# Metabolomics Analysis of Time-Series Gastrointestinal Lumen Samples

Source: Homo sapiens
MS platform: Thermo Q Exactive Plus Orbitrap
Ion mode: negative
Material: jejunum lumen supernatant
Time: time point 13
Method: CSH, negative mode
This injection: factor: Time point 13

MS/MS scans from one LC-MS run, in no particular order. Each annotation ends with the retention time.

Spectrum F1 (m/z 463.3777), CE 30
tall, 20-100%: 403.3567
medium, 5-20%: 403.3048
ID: Composition C29H51O4-; not identified further. Another ion of the same compound would help confirm this. Elutes at 4.9 min.
Peak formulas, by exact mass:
403.3567 C27H47O2- (C2H4O2 lost)

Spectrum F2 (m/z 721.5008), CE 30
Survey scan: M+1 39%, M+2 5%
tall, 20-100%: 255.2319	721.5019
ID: Lipid: PG 16:0_16:0 (C38H75O10P, [M-H]-). The spectrum gives chain length, not branching or attachment site. Elutes at 4.3 min.
Peak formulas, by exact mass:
721.5019 C38H74O10P- precursor
255.2319 C16H31O2-

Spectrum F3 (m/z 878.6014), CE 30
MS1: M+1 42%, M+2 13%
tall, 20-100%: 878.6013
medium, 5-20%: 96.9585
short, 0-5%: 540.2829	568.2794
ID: Likely formula C46H89NO12S ([M-H]-, ion C46H88NO12S-). Elutes at 5.3 min.
Peak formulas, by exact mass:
878.6013 C46H88NO12S- precursor
540.2829 C24H46NO10S-
96.9585 HO4S-

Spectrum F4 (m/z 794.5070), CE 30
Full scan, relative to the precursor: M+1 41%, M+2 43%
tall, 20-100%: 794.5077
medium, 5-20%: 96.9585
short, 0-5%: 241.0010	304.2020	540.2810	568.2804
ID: Likely formula C40H77NO12S ([M-H]-, ion C40H76NO12S-). Likely class: Sphingolipids. Elutes at 3.8 min.
Peak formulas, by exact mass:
794.5077 C40H76NO12S- precursor
540.2810 C24H46NO10S-
241.0010 C6H9O8S-
96.9585 HO4S-

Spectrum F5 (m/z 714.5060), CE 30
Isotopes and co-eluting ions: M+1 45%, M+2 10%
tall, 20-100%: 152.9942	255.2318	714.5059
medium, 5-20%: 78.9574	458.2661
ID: Composition C39H73NO8P-; not identified further. Likely class: Glycerophospholipids. Elutes at 3.8 min.
Peak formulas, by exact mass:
714.5059 C39H73NO8P- precursor
458.2661 C23H41NO6P-
255.2318 C16H31O2-
152.9942 C3H6O5P-

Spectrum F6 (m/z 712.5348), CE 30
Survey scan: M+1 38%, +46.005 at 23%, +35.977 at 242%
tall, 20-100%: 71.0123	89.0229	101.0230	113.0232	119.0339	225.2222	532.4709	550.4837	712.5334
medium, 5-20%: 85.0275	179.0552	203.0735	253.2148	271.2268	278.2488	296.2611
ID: Likely formula C40H75NO9 ([M-H]-, ion C40H74NO9-). Elutes at 4.5 min.
Peak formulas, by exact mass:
712.5334 C40H74NO9- precursor
532.4709 C34H62NO3-
271.2268 C16H31O3-
253.2148 C16H29O2-
225.2222 C15H29O-
203.0735 C15H9N-•
179.0552 C6H11O6-
119.0339 C4H7O4-
113.0232 C5H5O3-
101.0230 C4H5O3-
89.0229 C3H5O3-

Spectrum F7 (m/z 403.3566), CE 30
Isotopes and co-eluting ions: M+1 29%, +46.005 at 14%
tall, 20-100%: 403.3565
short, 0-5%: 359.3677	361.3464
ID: Composition C27H47O2-; not identified further. Elutes at 4.9 min.
Peak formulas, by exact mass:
403.3565 C27H47O2- precursor
361.3464 C25H45O- (C2H2O lost)
359.3677 C26H47- (CO2 lost)

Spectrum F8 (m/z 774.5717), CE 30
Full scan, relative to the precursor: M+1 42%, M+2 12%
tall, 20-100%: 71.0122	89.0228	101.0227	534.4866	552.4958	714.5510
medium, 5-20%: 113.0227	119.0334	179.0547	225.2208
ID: Level 3: C40H77NO9 | [M+CH3COO]- | HexCer 34:1;O3 or isomer. Elutes at 4.7 min.
Peak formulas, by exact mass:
714.5510 C40H76NO9- (C2H4O2 lost)
552.4958 C34H66NO4-
534.4866 C34H64NO3-
225.2208 C15H29O-
179.0547 C6H11O6-
119.0334 C4H7O4-
113.0227 C5H5O3-
101.0227 C4H5O3-
89.0228 C3H5O3-

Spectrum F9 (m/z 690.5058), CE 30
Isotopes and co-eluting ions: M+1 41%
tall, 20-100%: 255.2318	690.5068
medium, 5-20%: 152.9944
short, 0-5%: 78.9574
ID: Composition C37H73NO8P-; not identified further. Likely class: Glycerophospholipids. Elutes at 4.1 min.
Peak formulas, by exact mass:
690.5068 C37H73NO8P- precursor
255.2318 C16H31O2-
152.9944 C3H6O5P-

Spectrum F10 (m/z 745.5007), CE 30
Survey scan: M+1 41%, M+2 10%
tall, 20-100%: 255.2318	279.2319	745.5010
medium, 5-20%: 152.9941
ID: Likely formula C40H75O10P ([M-H]-, ion C40H74O10P-). Likely class: Glycerophospholipids. Elutes at 4.0 min.
Peak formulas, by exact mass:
745.5010 C40H74O10P- precursor
279.2319 C18H31O2-
255.2318 C16H31O2-
152.9941 C3H6O5P-
